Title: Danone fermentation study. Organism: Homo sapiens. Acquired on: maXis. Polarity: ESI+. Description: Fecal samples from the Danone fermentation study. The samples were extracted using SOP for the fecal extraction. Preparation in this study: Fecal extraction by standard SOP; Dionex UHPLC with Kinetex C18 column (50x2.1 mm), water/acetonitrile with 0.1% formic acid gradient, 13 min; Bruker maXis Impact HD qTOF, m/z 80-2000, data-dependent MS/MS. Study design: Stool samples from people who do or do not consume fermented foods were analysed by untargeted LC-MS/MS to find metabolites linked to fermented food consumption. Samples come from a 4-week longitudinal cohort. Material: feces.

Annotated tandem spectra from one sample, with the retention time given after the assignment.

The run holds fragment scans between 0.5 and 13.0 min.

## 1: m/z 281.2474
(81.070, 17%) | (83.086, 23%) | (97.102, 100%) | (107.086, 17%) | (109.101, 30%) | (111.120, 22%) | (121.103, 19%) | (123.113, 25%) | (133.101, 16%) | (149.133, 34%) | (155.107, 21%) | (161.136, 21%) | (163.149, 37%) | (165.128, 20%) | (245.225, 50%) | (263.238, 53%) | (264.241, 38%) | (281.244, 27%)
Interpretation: Ion formula C18H33O2+; adduct and structure open. Confidence 1.00. RT = 6.02 min.
Fragment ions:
  81.070 C6H9+
  83.086 C6H11+ (C12H22O2 lost)
  97.102 C7H13+ (C11H20O2 lost)
  107.086 C8H11+ (C10H22O2 lost)
  109.101 C8H13+ (C10H20O2 lost)
  133.101 C10H13+ (C8H20O2 lost)
  149.133 C11H17+ (C7H16O2 lost)
  155.107 C9H15O2+ (C9H18 lost)
  245.225 C18H29+ (2 H2O lost)
  263.238 C18H31O+ (H2O lost)

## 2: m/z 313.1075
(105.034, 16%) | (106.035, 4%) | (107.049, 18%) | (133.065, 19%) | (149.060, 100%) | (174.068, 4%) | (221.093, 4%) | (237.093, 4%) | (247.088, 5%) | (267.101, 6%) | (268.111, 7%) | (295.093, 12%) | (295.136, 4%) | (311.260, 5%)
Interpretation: Likely formula C18H16O5 ([M+H]+, ion C18H17O5+). Confidence 0.92. RT = 3.08 min.
Fragment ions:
  105.034 C7H5O+
  107.049 C7H7O+
  133.065 C9H9O+ (C9H8O4 lost)
  149.060 C9H9O2+ (C9H8O3 lost)
  267.101 C17H15O3+ (CH2O2 lost)

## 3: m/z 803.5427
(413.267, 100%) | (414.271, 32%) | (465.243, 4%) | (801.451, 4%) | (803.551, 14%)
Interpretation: Ion formula C48H76NaO8+; adduct and structure open. Confidence 0.99. RT = 4.95 min.
Fragment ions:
  465.243 C23H38NaO8+
  803.551 precursor

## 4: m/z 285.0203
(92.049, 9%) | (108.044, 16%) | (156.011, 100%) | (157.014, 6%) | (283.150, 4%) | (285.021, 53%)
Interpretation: Putatively Sulfachloropyridazine (C10H9ClN4O2S, [M+H]+): Nc1ccc(S(=O)(=O)Nc2ccc(Cl)nn2)cc1 Could also be Sulfaclozine (Nc1ccc(S(=O)(=O)Nc2cncc(Cl)n2)cc1). RT = 2.56 min.
Fragment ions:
  92.049 C6H6N+ (C4H4ClN3O2S lost)
  108.044 C6H6NO+ (C4H4ClN3OS lost)
  156.011 C6H6NO2S+ (C4H4ClN3 lost)
  285.021 precursor

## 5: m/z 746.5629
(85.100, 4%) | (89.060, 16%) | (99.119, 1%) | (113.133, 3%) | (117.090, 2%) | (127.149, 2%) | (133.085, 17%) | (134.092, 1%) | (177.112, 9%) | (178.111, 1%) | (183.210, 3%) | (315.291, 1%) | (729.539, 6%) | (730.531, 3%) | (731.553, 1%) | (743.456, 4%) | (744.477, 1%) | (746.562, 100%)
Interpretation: Likely formula C37H76O13 ([M+NH4]+, ion C37H80NO13+). Confidence 0.94. RT = 6.57 min.
Fragment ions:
  85.100 C6H13+
  89.060 C4H9O2+
  113.133 C8H17+
  117.090 C6H13O2+
  133.085 C6H13O3+
  177.112 C8H17O4+
  183.210 C13H27+
  730.531 C36H76NO13+ (CH4 lost)
  746.562 precursor
Ranked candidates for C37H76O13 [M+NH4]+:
  CCCCCCCCCCCCCOCCOCCOCCOCCOCCOCCOCCOCCOCCOCCOCCOCCO: 34%
  CC(C)CCCCCCCCCCOCCOCCOCCOCCOCCOCCOCCOCCOCCOCCOCCOCCO: 6%
  something else: 60%

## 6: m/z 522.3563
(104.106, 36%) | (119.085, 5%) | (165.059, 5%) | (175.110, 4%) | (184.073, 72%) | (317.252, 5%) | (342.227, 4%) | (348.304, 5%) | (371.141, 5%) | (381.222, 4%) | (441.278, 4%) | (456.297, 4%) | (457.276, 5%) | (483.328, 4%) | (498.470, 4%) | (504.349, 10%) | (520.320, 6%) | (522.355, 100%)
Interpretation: LPC 18:1, C26H52NO7P, [M+H]+; lysophosphatidylcholine by its class-specific fragments. RT = 5.90 min.
Fragment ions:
  119.085 C9H11+
  184.073 C5H15NO4P+
  441.278 C24H42O5P+ (C2H11NO2 lost)
  522.355 precursor

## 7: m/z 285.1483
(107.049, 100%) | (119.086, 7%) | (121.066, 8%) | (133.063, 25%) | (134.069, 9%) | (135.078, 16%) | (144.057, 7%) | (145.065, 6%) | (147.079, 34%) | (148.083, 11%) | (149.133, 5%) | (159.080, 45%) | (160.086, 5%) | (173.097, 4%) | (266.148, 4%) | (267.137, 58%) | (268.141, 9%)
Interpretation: Ion formula C18H21O3+; adduct and structure open. Another ion of the same compound would help confirm this. Confidence 0.93. RT = 3.33 min.
Fragment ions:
  107.049 C7H7O+ (C11H14O2 lost)
  119.086 C9H11+ (C9H10O3 lost)
  145.065 C10H9O+ (C8H12O2 lost)
  149.133 C11H17+ (C7H4O3 lost)
  159.080 C11H11O+ (C7H10O2 lost)
  267.137 C18H19O2+ (H2O lost)

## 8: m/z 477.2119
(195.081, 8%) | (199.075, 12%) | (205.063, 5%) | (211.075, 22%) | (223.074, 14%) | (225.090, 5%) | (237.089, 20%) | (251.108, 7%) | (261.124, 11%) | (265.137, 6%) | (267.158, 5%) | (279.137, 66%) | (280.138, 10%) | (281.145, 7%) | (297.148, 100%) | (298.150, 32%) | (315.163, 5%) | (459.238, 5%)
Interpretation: Likely formula C25H32O9 ([M+H]+, ion C25H33O9+). Confidence 0.95. RT = 3.15 min.
Fragment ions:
  195.081 C14H11O+
  199.075 C13H11O2+
  211.075 C14H11O2+
  223.074 C15H11O2+
  225.090 C15H13O2+
  267.158 C15H23O4+
  279.137 C19H19O2+ (C6H14O7 lost)
  297.148 C19H21O3+ (C6H12O6 lost)

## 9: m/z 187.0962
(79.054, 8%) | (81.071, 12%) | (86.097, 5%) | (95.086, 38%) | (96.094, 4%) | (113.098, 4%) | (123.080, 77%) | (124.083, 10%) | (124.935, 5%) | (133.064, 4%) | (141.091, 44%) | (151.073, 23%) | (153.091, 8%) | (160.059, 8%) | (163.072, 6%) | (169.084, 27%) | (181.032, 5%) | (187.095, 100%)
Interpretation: Likely formula C9H14O4 ([M+H]+, ion C9H15O4+). Confidence 0.94. RT = 2.20 min.
Fragment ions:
  79.054 C6H7+ (C3H8O4 lost)
  81.071 C6H9+ (C3H6O4 lost)
  95.086 C7H11+ (C2H4O4 lost)
  123.080 C8H11O+ (CH2O2 + H2O lost)
  133.064 C9H9O+ (3 H2O lost)
  141.091 C8H13O2+ (CH2O2 lost)
  187.095 precursor
Ranked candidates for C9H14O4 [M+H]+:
  3-(7-oxooxepan-2-yl)propanoic acid, O=C(O)CCC1CCCCC(=O)O1: 6%
  something else: 94%

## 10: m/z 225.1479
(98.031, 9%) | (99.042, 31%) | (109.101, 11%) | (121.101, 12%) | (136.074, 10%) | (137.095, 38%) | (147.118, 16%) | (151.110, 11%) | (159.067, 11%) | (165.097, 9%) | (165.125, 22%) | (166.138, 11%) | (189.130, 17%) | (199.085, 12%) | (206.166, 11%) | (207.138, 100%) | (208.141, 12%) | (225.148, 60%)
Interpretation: Ion formula C13H21O3+; adduct and structure open. Confidence 0.98. RT = 2.99 min.
Fragment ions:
  109.101 C8H13+ (C5H8O3 lost)
  121.101 C9H13+ (C4H8O3 lost)
  137.095 C9H13O+ (C4H8O2 lost)
  207.138 C13H19O2+ (H2O lost)
  225.148 precursor
Ranked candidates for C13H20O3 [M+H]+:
  CC(=O)C=CC12OC1(C)CC(O)CC2(C)C: 19%
  3,4-Dihydroxy-beta-ionone, CC(=O)C=CC1=C(C)C(O)C(O)CC1(C)C: 7%
  CC12CCC3(O1)C(C)(C)CCC(=O)C3(C)O2: 6%
  something else: 68%

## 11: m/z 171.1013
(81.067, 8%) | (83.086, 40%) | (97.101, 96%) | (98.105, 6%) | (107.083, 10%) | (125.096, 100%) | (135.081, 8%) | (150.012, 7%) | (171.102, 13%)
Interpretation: Ion formula C9H15O3+; adduct and structure open. Confidence 1.00. RT = 2.96 min.
Fragment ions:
  83.086 C6H11+ (C3H4O3 lost)
  97.101 C7H13+ (C2H2O3 lost)
  125.096 C8H13O+ (CH2O2 lost)
  135.081 C9H11O+ (2 H2O lost)
  171.102 precursor

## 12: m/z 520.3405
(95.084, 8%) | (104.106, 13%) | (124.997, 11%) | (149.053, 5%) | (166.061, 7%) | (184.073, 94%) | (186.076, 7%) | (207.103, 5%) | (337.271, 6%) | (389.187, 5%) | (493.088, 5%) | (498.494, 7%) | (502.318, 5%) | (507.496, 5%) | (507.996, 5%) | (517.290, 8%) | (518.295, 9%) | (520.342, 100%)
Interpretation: lysophosphatidylcholine; LPC 18:2; C26H50NO7P; [M+H]+. RT = 5.55 min.
Fragment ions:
  104.106 C5H14NO+
  184.073 C5H15NO4P+
  520.342 precursor

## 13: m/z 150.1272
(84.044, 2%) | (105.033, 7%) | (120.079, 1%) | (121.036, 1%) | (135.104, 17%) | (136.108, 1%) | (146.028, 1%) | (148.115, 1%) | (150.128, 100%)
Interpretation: Ion formula C10H16N+; adduct and structure open. Confidence 0.97. RT = 4.48 min.
Fragment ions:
  135.104 C9H13N+•
  150.128 precursor

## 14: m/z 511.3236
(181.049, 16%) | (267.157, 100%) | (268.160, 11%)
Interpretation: Ion formula C26H48NaO8+; adduct and structure open. Confidence 0.98. RT = 2.83 min.
Fragment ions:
  181.049 C9H9O4+
  267.157 C13H24NaO4+

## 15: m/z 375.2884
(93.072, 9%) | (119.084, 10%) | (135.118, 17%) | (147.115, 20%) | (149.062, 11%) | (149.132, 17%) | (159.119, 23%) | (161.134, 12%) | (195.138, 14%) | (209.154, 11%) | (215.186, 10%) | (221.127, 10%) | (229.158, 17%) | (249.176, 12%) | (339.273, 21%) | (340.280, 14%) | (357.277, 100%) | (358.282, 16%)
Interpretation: Ion formula C24H39O3+; adduct and structure open. Class: Steroids and steroid derivatives. Confidence 1.00. RT = 4.89 min.
Fragment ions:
  135.118 C10H15+
  149.132 C11H17+
  195.138 C12H19O2+ (C12H20O lost)
  209.154 C13H21O2+ (C11H18O lost)
  229.158 C16H21O+ (C8H18O2 lost)
  357.277 C24H37O2+ (H2O lost)
Ranked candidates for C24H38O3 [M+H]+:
  CC(CCC(=O)O)C1CCC2C3CCC4CCCCC4(C)C3CC(=O)C12C: 6%
  CC(CCC(=O)O)C1CCC2C3C(=O)CC4CCCCC4(C)C3CCC12C: 5%
  something else: 89%

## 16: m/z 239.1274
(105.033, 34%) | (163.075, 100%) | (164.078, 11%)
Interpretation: Likely formula C13H18O4 ([M+H]+, ion C13H19O4+). Class: Benzene and substituted derivatives. Confidence 1.00. RT = 3.89 min.
Fragment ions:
  105.033 C7H5O+ (C6H14O3 lost)
  163.075 C10H11O2+ (C3H8O2 lost)
Ranked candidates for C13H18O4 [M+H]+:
  1-(2-hydroxypropoxy)propan-2-yl benzoate, CC(O)COCC(C)OC(=O)c1ccccc1: 30%
  3-(3-hydroxypropoxy)propyl benzoate, O=C(OCCCOCCCO)c1ccccc1: 12%
  2-(2-hydroxypropoxy)propyl benzoate, CC(O)COC(C)COC(=O)c1ccccc1: 6%
  1-(1-hydroxypropan-2-yloxy)propan-2-yl benzoate, CC(CO)OCC(C)OC(=O)c1ccccc1: 6%
  2-(1-hydroxypropan-2-yloxy)propyl benzoate, CC(CO)OC(C)COC(=O)c1ccccc1: 3%
  something else: 43%

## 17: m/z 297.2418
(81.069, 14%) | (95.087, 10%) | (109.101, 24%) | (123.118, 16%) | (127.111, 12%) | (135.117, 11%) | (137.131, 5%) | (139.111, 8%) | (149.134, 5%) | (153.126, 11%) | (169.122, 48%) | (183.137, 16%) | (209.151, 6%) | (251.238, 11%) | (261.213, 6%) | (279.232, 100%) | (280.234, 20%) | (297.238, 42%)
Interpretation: Ion formula C18H33O3+; adduct and structure open. Confidence 1.00. RT = 6.24 min.
Fragment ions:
  81.069 C6H9+
  109.101 C8H13+ (C10H20O3 lost)
  127.111 C8H15O+ (C10H18O2 lost)
  135.117 C10H15+ (C8H18O3 lost)
  139.111 C9H15O+ (C9H18O2 lost)
  153.126 C10H17O+ (C8H16O2 lost)
  169.122 C10H17O2+ (C8H16O lost)
  183.137 C11H19O2+ (C7H14O lost)
  251.238 C17H31O+ (CH2O2 lost)
  279.232 C18H31O2+ (H2O lost)

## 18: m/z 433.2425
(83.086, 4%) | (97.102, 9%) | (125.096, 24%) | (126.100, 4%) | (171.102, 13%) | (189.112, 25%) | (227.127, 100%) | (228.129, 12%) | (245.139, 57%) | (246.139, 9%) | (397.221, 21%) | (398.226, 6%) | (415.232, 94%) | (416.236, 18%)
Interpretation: Ion formula probably C21H37O9+. RT = 4.19 min.
Fragment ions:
  83.086 C6H11+
  97.102 C7H13+
  125.096 C8H13O+
  171.102 C9H15O3+
  189.112 C9H17O4+
  227.127 C12H19O4+
  245.139 C12H21O5+ (C9H16O4 lost)
  397.221 C21H33O7+ (2 H2O lost)
  415.232 C21H35O8+ (H2O lost)

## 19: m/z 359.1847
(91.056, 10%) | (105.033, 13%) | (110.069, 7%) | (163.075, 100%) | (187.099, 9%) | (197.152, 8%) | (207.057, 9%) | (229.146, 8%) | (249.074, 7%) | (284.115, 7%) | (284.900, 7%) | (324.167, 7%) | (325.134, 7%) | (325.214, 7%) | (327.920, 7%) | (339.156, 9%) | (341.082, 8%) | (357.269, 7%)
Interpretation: Ion formula C21H27O5+; adduct and structure open. Confidence 0.93. RT = 4.50 min.
Fragment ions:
  105.033 C7H5O+
  163.075 C10H11O2+ (C11H16O3 lost)
  249.074 C13H13O5+ (C8H14 lost)

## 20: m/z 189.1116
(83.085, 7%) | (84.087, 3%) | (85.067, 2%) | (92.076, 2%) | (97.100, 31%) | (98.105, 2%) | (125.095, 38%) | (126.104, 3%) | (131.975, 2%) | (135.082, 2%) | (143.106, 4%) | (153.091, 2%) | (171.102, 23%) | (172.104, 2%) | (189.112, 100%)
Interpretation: Azelaic acid, C9H16O4, [M+H]+, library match (level 2). SMILES O=C(O)CCCCCCCC(=O)O Shorthand FA 9:1;O2. RT = 2.94 min.
Fragment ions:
  83.085 C6H11+ (C3H6O4 lost)
  97.100 C7H13+ (C2H4O4 lost)
  125.095 C8H13O+ (CH2O2 + H2O lost)
  143.106 C8H15O2+ (CH2O2 lost)
  153.091 C9H13O2+ (2 H2O lost)
  171.102 C9H15O3+ (H2O lost)
  189.112 precursor

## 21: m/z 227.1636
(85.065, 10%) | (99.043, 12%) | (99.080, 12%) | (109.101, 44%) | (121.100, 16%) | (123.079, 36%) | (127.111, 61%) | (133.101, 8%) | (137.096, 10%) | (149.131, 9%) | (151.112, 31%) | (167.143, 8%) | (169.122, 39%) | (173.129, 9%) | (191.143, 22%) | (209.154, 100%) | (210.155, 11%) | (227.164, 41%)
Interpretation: Ion formula C13H23O3+; adduct and structure open. Confidence 1.00. RT = 2.78 min.
Fragment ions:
  85.065 C5H9O+ (C8H14O2 lost)
  99.043 C5H7O2+ (C8H16O lost)
  99.080 C6H11O+ (C7H12O2 lost)
  109.101 C8H13+ (C5H10O3 lost)
  121.100 C9H13+ (C4H10O3 lost)
  127.111 C8H15O+ (C5H8O2 lost)
  133.101 C10H13+ (C3H10O3 lost)
  137.096 C9H13O+ (C4H10O2 lost)
  151.112 C10H15O+ (C3H8O2 lost)
  167.143 C11H19O+ (C2H4O2 lost)
  169.122 C10H17O2+ (C3H6O lost)
  191.143 C13H19O+ (2 H2O lost)
  209.154 C13H21O2+ (H2O lost)
  227.164 precursor

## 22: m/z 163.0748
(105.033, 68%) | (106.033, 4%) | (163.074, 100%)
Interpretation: Ion formula C10H11O2+; adduct and structure open. May be an in-source fragment. Confidence 1.00. RT = 3.80 min.
Fragment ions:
  105.033 C7H5O+ (C3H6O lost)
  163.074 precursor

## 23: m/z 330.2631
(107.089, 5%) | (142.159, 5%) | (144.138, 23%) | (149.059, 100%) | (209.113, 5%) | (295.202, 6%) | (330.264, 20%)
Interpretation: Ion formula C18H36NO4+; adduct and structure open. Confidence 0.95. RT = 3.74 min.
Fragment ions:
  142.159 C9H20N+ (C9H16O4 lost)
  144.138 C8H18NO+ (C10H18O3 lost)
  149.059 C9H9O2+ (C9H27NO2 lost)
  330.264 precursor

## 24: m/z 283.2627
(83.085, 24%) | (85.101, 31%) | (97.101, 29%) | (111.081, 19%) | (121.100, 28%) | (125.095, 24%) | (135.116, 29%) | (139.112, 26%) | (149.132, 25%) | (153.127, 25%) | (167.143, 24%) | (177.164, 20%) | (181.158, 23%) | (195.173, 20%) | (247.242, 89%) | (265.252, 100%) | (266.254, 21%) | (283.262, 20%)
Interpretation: Ion formula C18H35O2+; adduct and structure open. Confidence 1.00. RT = 6.37 min.
Fragment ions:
  83.085 C6H11+
  85.101 C6H13+ (C12H22O2 lost)
  97.101 C7H13+ (C11H22O2 lost)
  111.081 C7H11O+ (C11H24O lost)
  121.100 C9H13+ (C9H22O2 lost)
  125.095 C8H13O+ (C10H22O lost)
  135.116 C10H15+ (C8H20O2 lost)
  139.112 C9H15O+ (C9H20O lost)
  149.132 C11H17+ (C7H18O2 lost)
  153.127 C10H17O+ (C8H18O lost)
  167.143 C11H19O+ (C7H16O lost)
  181.158 C12H21O+ (C6H14O lost)
  195.173 C13H23O+ (C5H12O lost)
  247.242 C18H31+ (2 H2O lost)
  265.252 C18H33O+ (H2O lost)
  283.262 precursor

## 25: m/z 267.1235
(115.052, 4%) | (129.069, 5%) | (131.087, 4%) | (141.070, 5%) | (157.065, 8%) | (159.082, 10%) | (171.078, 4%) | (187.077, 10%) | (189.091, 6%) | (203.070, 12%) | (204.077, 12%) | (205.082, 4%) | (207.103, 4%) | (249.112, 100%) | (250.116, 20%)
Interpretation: Likely formula C14H18O5 ([M+H]+, ion C14H19O5+). Confidence 0.91. RT = 2.58 min.
Fragment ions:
  129.069 C10H9+ (C4H10O5 lost)
  141.070 C11H9+ (C3H10O5 lost)
  157.065 C11H9O+ (C3H10O4 lost)
  189.091 C12H13O2+ (C2H6O3 lost)
  203.070 C12H11O3+ (C2H8O2 lost)
  204.077 C12H12O3+•
  249.112 C14H17O4+ (H2O lost)

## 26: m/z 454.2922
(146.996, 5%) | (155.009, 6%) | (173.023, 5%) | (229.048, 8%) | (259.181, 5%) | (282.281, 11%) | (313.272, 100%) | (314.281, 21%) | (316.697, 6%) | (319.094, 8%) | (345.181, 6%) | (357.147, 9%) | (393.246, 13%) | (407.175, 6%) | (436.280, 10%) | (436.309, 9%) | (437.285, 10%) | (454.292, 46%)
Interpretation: lysophosphatidylethanolamine; LPE 16:0; C21H44NO7P; [M+H]+. RT = 5.69 min.
Fragment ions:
  313.272 C19H37O3+ (C2H8NO4P lost)
  436.280 C21H43NO6P+ (H2O lost)
  454.292 precursor

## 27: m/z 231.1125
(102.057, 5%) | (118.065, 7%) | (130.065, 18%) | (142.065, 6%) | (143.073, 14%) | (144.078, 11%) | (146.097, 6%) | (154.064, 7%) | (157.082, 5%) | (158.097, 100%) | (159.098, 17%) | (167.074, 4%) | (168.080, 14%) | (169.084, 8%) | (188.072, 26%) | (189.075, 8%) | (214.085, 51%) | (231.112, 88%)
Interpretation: C13H14N2O2, [M+H]+: Tetrahydroharman-3-carboxylic acid or an isomer (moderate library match). CC1NC(C(=O)O)Cc2c1[nH]c1ccccc21. RT = 1.76 min.
Fragment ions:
  118.065 C8H8N+ (C5H7NO2 lost)
  130.065 C9H8N+ (C4H7NO2 lost)
  142.065 C10H8N+ (C3H7NO2 lost)
  143.073 C10H9N+•
  146.097 C10H12N+ (C3H3NO2 lost)
  154.064 C11H8N+ (C2H7NO2 lost)
  158.097 C11H12N+ (C2H3NO2 lost)
  168.080 C12H10N+ (CH5NO2 lost)
  214.085 C13H12NO2+ (NH3 lost)
  231.112 precursor

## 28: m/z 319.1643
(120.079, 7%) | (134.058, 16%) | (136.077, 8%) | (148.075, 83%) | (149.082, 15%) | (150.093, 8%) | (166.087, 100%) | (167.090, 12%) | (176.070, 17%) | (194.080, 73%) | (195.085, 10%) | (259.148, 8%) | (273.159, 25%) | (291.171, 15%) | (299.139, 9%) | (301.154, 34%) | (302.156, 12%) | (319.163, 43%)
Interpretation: Likely formula C17H22N2O4 ([M+H]+, ion C17H23N2O4+). Confidence 0.94. RT = 3.18 min.
Fragment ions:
  148.075 C9H10NO+ (C8H13NO3 lost)
  166.087 C9H12NO2+ (C8H11NO2 lost)
  176.070 C10H10NO2+ (C7H13NO2 lost)
  273.159 C16H21N2O2+ (CH2O2 lost)
  291.171 C16H23N2O3+ (CO lost)
  301.154 C17H21N2O3+ (H2O lost)
  319.163 precursor
